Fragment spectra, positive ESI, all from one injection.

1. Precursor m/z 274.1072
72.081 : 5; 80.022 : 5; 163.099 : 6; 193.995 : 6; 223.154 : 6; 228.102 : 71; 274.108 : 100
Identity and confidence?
Tentative composition C15H16NO4+. Confidence 0.72. It comes off at 2.6 min.
Fragment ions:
72.081 C4H10N+
228.102 C14H14NO2+ (CH2O2 lost)
274.108 C15H16NO4+ (precursor)

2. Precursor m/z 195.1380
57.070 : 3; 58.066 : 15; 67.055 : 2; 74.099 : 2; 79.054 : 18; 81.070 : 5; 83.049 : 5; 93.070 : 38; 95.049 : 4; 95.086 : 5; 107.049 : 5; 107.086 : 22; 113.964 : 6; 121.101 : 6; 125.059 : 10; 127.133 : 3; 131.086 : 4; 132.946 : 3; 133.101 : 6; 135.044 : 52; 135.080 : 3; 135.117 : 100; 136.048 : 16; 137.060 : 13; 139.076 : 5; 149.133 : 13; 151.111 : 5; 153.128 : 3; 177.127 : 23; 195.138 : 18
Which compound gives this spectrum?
Composition C12H19O2+; not identified further. Confidence 1.00. It comes off at 2.7 min.
Fragment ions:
79.054 C6H7+ (C6H12O2 lost)
81.070 C6H9+ (C6H10O2 lost)
83.049 C5H7O+ (C7H12O lost)
93.070 C7H9+ (C5H10O2 lost)
95.049 C6H7O+ (C6H12O lost)
95.086 C7H11+ (C5H8O2 lost)
107.049 C7H7O+ (C5H12O lost)
107.086 C8H11+ (C4H8O2 lost)
121.101 C9H13+ (C3H6O2 lost)
125.059 C7H9O2+ (C5H10 lost)
133.101 C10H13+ (C2H6O2 lost)
135.117 C10H15+ (C2H4O2 lost)
137.060 C8H9O2+ (C4H10 lost)
139.076 C8H11O2+ (C4H8 lost)
149.133 C11H17+ (CH2O2 lost)
151.111 C10H15O+ (C2H4O lost)
177.127 C12H17O+ (H2O lost)
195.138 C12H19O2+ (precursor)

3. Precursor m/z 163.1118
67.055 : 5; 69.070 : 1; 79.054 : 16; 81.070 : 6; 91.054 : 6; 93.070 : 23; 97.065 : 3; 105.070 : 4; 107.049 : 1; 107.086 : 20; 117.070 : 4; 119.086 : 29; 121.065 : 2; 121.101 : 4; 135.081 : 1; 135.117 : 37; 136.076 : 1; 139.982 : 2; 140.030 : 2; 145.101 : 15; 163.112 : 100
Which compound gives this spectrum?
Level 3: related to the [M+H-H2O]+ ion of 3-(2-methylpropyl)-3a,4,5,6-tetrahydro-2-benzofuran-1(3h)-one, CC(C)CC1OC(=O)C2=CCCCC21, with -CH2 (-14.0157 Da). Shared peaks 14, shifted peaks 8. Ion formula C11H15O+. Treat the relationship as a lead only. It comes off at 2.7 min.
Fragment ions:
67.055 C5H7+ (C6H8O lost)
69.070 C5H9+ (C6H6O lost)
79.054 C6H7+ (C5H8O lost)
81.070 C6H9+ (C5H6O lost)
91.054 C7H7+ (C4H8O lost)
93.070 C7H9+ (C4H6O lost)
97.065 C6H9O+ (C5H6 lost)
105.070 C8H9+ (C3H6O lost)
107.049 C7H7O+ (C4H8 lost)
107.086 C8H11+ (C3H4O lost)
117.070 C9H9+ (C2H6O lost)
119.086 C9H11+ (C2H4O lost)
121.065 C8H9O+ (C3H6 lost)
121.101 C9H13+ (C2H2O lost)
135.081 C9H11O+ (C2H4 lost)
135.117 C10H15+ (CO lost)
145.101 C11H13+ (H2O lost)
163.112 C11H15O+ (precursor)

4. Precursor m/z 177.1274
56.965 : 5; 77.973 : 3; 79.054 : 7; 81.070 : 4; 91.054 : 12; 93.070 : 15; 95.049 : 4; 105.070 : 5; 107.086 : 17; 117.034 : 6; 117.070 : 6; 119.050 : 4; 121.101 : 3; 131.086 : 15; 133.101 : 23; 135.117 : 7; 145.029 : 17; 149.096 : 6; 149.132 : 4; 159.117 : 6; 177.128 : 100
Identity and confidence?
Composition C12H17O+; not identified further. Confidence 1.00. It comes off at 2.7 min.
Fragment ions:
79.054 C6H7+ (C6H10O lost)
81.070 C6H9+ (C6H8O lost)
91.054 C7H7+ (C5H10O lost)
93.070 C7H9+ (C5H8O lost)
95.049 C6H7O+ (C6H10 lost)
105.070 C8H9+ (C4H8O lost)
107.086 C8H11+ (C4H6O lost)
117.070 C9H9+ (C3H8O lost)
119.050 C8H7O+ (C4H10 lost)
121.101 C9H13+ (C3H4O lost)
131.086 C10H11+ (C2H6O lost)
133.101 C10H13+ (C2H4O lost)
135.117 C10H15+ (C2H2O lost)
149.096 C10H13O+ (C2H4 lost)
149.132 C11H17+ (CO lost)
159.117 C12H15+ (H2O lost)
177.128 C12H17O+ (precursor)

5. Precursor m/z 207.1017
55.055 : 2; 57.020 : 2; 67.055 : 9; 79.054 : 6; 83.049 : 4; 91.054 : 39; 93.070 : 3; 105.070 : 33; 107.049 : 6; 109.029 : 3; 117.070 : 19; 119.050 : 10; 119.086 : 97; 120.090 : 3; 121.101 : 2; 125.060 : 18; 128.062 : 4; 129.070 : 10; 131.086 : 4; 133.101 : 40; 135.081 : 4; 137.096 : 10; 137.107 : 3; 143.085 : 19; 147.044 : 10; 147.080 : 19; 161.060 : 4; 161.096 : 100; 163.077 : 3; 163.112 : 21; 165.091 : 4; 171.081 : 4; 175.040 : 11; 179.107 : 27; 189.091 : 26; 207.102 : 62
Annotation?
Level 3: related to the [M+H]+ ion of 2-Methyl-3-methoxy-4-phenylbutyric acid, COC(Cc1ccccc1)C(C)C(=O)O, with -H2 (-2.0157 Da). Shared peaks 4, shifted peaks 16. So [M+H]+ of C12H14O3. Treat the relationship as a lead only. It comes off at 2.7 min.
Fragment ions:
67.055 C5H7+ (C7H8O3 lost)
79.054 C6H7+ (C6H8O3 lost)
83.049 C5H7O+ (C7H8O2 lost)
91.054 C7H7+ (C5H8O3 lost)
93.070 C7H9+ (C5H6O3 lost)
105.070 C8H9+ (C4H6O3 lost)
107.049 C7H7O+ (C5H8O2 lost)
117.070 C9H9+ (C3H6O3 lost)
119.086 C9H11+ (C3H4O3 lost)
121.101 C9H13+ (C3H2O3 lost)
129.070 C10H9+ (C2H6O3 lost)
131.086 C10H11+ (C2H4O3 lost)
133.101 C10H13+ (C2H2O3 lost)
143.085 C11H11+ (CH2O2 + H2O lost)
147.044 C9H7O2+ (C3H8O lost)
147.080 C10H11O+ (C2H4O2 lost)
161.060 C10H9O2+ (C2H6O lost)
161.096 C11H13O+ (CH2O2 lost)
163.112 C11H15O+ (CO2 lost)
165.091 C10H13O2+ (C2H2O lost)
171.081 C12H11O+ (2 H2O lost)
179.107 C11H15O2+ (CO lost)
189.091 C12H13O2+ (H2O lost)
207.102 C12H15O3+ (precursor)

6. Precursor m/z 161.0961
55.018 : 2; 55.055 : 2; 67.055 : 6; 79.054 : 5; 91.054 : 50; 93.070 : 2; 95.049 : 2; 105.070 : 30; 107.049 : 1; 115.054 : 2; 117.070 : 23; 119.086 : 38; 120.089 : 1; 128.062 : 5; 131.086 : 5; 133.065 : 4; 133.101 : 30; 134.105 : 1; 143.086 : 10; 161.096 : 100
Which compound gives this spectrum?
Composition C11H13O+; not identified further. Confidence 1.00. It comes off at 2.7 min.
Fragment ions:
55.018 C3H3O+ (C8H10 lost)
67.055 C5H7+ (C6H6O lost)
79.054 C6H7+ (C5H6O lost)
91.054 C7H7+ (C4H6O lost)
105.070 C8H9+ (C3H4O lost)
115.054 C9H7+ (C2H6O lost)
117.070 C9H9+ (C2H4O lost)
119.086 C9H11+ (C2H2O lost)
128.062 C10H8+•
131.086 C10H11+ (CH2O lost)
133.065 C9H9O+ (C2H4 lost)
133.101 C10H13+ (CO lost)
143.086 C11H11+ (H2O lost)
161.096 C11H13O+ (precursor)

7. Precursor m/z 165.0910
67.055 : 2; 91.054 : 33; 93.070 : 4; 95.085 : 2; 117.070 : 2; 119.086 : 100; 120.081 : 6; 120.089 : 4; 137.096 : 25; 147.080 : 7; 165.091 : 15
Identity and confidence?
Composition C10H13O2+; not identified further. Confidence 1.00. It comes off at 2.7 min.
Fragment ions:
91.054 C7H7+ (C3H6O2 lost)
93.070 C7H9+ (C3H4O2 lost)
119.086 C9H11+ (CH2O2 lost)
137.096 C9H13O+ (CO lost)
147.080 C10H11O+ (H2O lost)
165.091 C10H13O2+ (precursor)

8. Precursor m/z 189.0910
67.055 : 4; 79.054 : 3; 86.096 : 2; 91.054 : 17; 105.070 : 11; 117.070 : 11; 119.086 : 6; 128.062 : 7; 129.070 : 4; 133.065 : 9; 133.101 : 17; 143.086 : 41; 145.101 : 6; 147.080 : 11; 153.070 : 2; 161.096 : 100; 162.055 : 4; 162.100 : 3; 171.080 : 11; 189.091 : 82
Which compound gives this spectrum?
Composition C12H13O2+; not identified further. Confidence 1.00. It comes off at 2.7 min.
Fragment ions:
67.055 C5H7+ (C7H6O2 lost)
91.054 C7H7+ (C5H6O2 lost)
105.070 C8H9+ (C4H4O2 lost)
117.070 C9H9+ (C3H4O2 lost)
119.086 C9H11+ (C3H2O2 lost)
133.065 C9H9O+ (C3H4O lost)
133.101 C10H13+ (C2O2 lost)
143.086 C11H11+ (CH2O2 lost)
145.101 C11H13+ (CO2 lost)
147.080 C10H11O+ (C2H2O lost)
161.096 C11H13O+ (CO lost)
171.080 C12H11O+ (H2O lost)
189.091 C12H13O2+ (precursor)

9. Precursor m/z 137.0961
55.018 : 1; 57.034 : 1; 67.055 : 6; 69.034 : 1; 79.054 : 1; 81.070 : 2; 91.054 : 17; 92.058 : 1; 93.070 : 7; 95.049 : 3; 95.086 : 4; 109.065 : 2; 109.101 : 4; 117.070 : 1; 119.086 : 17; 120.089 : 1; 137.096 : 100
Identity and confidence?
Composition C9H13O+; not identified further. Confidence 1.00. It comes off at 2.7 min.
Fragment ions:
55.018 C3H3O+ (C6H10 lost)
67.055 C5H7+ (C4H6O lost)
79.054 C6H7+ (C3H6O lost)
81.070 C6H9+ (C3H4O lost)
91.054 C7H7+ (C2H6O lost)
93.070 C7H9+ (C2H4O lost)
95.049 C6H7O+ (C3H6 lost)
95.086 C7H11+ (C2H2O lost)
109.065 C7H9O+ (C2H4 lost)
109.101 C8H13+ (CO lost)
119.086 C9H11+ (H2O lost)
137.096 C9H13O+ (precursor)

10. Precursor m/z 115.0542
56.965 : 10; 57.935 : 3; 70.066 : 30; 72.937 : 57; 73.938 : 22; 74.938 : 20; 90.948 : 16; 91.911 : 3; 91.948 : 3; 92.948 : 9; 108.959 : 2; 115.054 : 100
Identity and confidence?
No confident match or formula. It comes off at 2.7 min.

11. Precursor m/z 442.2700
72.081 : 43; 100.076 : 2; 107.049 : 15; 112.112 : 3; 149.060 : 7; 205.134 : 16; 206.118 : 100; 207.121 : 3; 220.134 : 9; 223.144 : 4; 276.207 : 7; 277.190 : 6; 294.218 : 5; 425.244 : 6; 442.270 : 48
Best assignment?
Likely formula C25H35N3O4 ([M+H]+, ion C25H36N3O4+). Likely class: Phenols. Confidence 0.97. It comes off at 2.8 min.
Fragment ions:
72.081 C4H10N+
107.049 C7H7O+
149.060 C9H9O2+
205.134 C12H17N2O+
206.118 C12H16NO2+
220.134 C13H18NO2+
276.207 C16H26N3O+ (C9H10O3 lost)
277.190 C16H25N2O2+ (C9H11NO2 lost)
294.218 C16H28N3O2+ (C9H8O2 lost)
425.244 C25H33N2O4+ (NH3 lost)
442.270 C25H36N3O4+ (precursor)
Structure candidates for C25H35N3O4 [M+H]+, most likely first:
17% NCCCCN(CCCNC(=O)CCc1ccc(O)cc1)C(=O)CCc1ccc(O)cc1 (in silico)
3% O=C(CCc1ccc(O)cc1)NCCCCNCCCNC(=O)CCc1ccc(O)cc1 (in silico)
80% not listed

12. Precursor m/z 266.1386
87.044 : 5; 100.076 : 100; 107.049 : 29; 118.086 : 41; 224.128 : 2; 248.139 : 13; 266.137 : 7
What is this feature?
Composition C14H20NO4+; not identified further. Confidence 1.00. It comes off at 2.8 min.
Fragment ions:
87.044 C4H7O2+ (C10H13NO2 lost)
100.076 C5H10NO+ (C9H10O3 lost)
107.049 C7H7O+ (C7H13NO3 lost)
118.086 C5H12NO2+ (C9H8O2 lost)
266.137 C14H20NO4+ (precursor)

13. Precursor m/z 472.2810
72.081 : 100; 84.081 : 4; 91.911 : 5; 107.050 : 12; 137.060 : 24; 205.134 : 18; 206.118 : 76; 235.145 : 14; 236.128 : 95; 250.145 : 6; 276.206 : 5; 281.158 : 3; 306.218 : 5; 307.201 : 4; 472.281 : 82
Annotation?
Likely formula C26H37N3O5 ([M+H]+, ion C26H38N3O5+). Likely class: Phenols. Confidence 0.93. It comes off at 2.9 min.
Fragment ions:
72.081 C4H10N+
84.081 C5H10N+
107.050 C7H7O+
137.060 C8H9O2+
205.134 C12H17N2O+
206.118 C12H16NO2+
235.145 C13H19N2O2+
236.128 C13H18NO3+
306.218 C17H28N3O2+ (C9H10O3 lost)
307.201 C17H27N2O3+ (C9H11NO2 lost)
472.281 C26H38N3O5+ (precursor)
Structure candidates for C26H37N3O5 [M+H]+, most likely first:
12% COc1cc(CCC(=O)NCCCN(CCCCN)C(=O)CCc2ccc(O)cc2)ccc1O (in silico)
5% COc1cc(CCC(=O)N(CCCCN)CCCNC(=O)CCc2ccc(O)cc2)ccc1O (in silico)
83% not listed

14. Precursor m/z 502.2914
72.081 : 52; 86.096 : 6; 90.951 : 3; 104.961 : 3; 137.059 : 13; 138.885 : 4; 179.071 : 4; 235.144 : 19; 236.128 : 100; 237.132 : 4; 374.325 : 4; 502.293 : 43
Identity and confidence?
Likely formula C27H39N3O6 ([M+H]+, ion C27H40N3O6+). Likely class: Phenols. Confidence 0.95. It comes off at 2.9 min.
Fragment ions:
72.081 C4H10N+
86.096 C5H12N+
137.059 C8H9O2+
179.071 C10H11O3+
235.144 C13H19N2O2+
236.128 C13H18NO3+
502.293 C27H40N3O6+ (precursor)
Structure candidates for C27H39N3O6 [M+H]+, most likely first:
16% COc1cc(CCC(=O)NCCCCNCCCNC(=O)CCc2ccc(O)c(OC)c2)ccc1O (in silico)
3% COc1ccc(CCC(=O)NCCCCNCCCNC(=O)CCc2ccc(OC)c(O)c2)cc1O (in silico)
81% not listed

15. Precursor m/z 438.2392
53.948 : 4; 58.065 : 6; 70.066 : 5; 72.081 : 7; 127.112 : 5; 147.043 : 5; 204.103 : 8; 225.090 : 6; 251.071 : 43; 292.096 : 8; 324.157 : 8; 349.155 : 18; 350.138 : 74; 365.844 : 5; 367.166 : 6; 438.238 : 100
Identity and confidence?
Likely formula C25H31N3O4 ([M+H]+, ion C25H32N3O4+). Confidence 0.91. It comes off at 2.9 min.
Fragment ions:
58.065 C3H8N+
70.066 C4H8N+
72.081 C4H10N+
127.112 C8H15O+
147.043 C9H7O2+
204.103 C12H14NO2+
225.090 C15H13O2+
251.071 C16H11O3+ (C9H21N3O lost)
292.096 C18H14NO3+ (C7H18N2O lost)
349.155 C21H21N2O3+ (C4H11NO lost)
350.138 C21H20NO4+ (C4H12N2 lost)
367.166 C21H23N2O4+ (C4H9N lost)
438.238 C25H32N3O4+ (precursor)

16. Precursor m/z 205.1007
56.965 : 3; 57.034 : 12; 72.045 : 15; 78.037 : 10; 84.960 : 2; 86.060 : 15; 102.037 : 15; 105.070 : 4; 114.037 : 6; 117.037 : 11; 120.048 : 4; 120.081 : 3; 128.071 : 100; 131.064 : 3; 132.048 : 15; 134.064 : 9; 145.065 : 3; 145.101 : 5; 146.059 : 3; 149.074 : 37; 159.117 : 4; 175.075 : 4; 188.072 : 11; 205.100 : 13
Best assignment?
Likely formula C8H16N2O2S ([M+H]+, ion C8H17N2O2S+). Confidence 0.94. It comes off at 2.9 min.
Fragment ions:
57.034 C3H5O+ (C5H12N2OS lost)
72.045 C3H6NO+ (C5H11NOS lost)
78.037 C2H8NS+ (C6H9NO2 lost)
86.060 C4H8NO+ (C4H9NOS lost)
102.037 C4H8NS+ (C4H9NO2 lost)
114.037 C5H8NS+ (C3H9NO2 lost)
117.037 C5H9OS+ (C3H8N2O lost)
120.048 C4H10NOS+ (C4H7NO lost)
128.071 C6H10NO2+ (C2H7NS lost)
132.048 C5H10NOS+ (C3H7NO lost)
134.064 C5H12NOS+ (C3H5NO lost)
149.074 C5H13N2OS+ (C3H4O lost)
205.100 C8H17N2O2S+ (precursor)
Structure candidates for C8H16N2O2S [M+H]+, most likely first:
10% CCC(=O)NCCC(=O)NCCS (in silico)
90% not listed

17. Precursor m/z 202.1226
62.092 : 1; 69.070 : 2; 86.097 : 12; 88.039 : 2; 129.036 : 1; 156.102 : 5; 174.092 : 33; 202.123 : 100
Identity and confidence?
Composition C13H16NO+; not identified further. Confidence 0.98. It comes off at 3.0 min.
Fragment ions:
69.070 C5H9+ (C8H7NO lost)
86.097 C5H12N+ (C8H4O lost)
174.092 C11H12NO+ (C2H4 lost)
202.123 C13H16NO+ (precursor)
Structure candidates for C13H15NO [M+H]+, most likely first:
11% 6-ethoxy-2,4-dimethylquinoline, CCOc1ccc2nc(C)cc(C)c2c1
89% not listed

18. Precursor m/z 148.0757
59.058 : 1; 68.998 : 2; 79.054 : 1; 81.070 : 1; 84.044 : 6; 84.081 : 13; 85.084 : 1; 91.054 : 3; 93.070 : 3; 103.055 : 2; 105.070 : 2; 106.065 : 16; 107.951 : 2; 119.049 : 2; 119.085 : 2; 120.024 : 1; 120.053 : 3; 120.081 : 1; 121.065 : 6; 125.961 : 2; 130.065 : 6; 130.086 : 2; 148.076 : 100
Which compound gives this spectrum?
Composition C9H10NO+; not identified further. Confidence 1.00. It comes off at 3.0 min.
Fragment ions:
79.054 C6H7+ (C3H3NO lost)
81.070 C6H9+ (C3HNO lost)
84.044 C4H6NO+ (C5H4 lost)
91.054 C7H7+ (C2H3NO lost)
93.070 C7H9+ (C2HNO lost)
103.055 C8H7+ (CH3NO lost)
105.070 C8H9+ (HNCO lost)
106.065 C7H8N+ (C2H2O lost)
119.049 C8H7O+ (CH3N lost)
120.081 C8H10N+ (CO lost)
121.065 C8H9O+ (HCN lost)
130.065 C9H8N+ (H2O lost)
148.076 C9H10NO+ (precursor)

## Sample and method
Organism or sample type: Mus musculus
Mass spectrometer: Q Exactive
Material: feces
Latitude and longitude as deposited: 40.10 N, 107.25 W
Method: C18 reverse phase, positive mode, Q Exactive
Strain: C57BL/6N
Social defeat: SHC
Time: day -1
Treatment: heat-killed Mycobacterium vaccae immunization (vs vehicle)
Setting: normal light:dark cycle
Title: ONR Primary - Stool
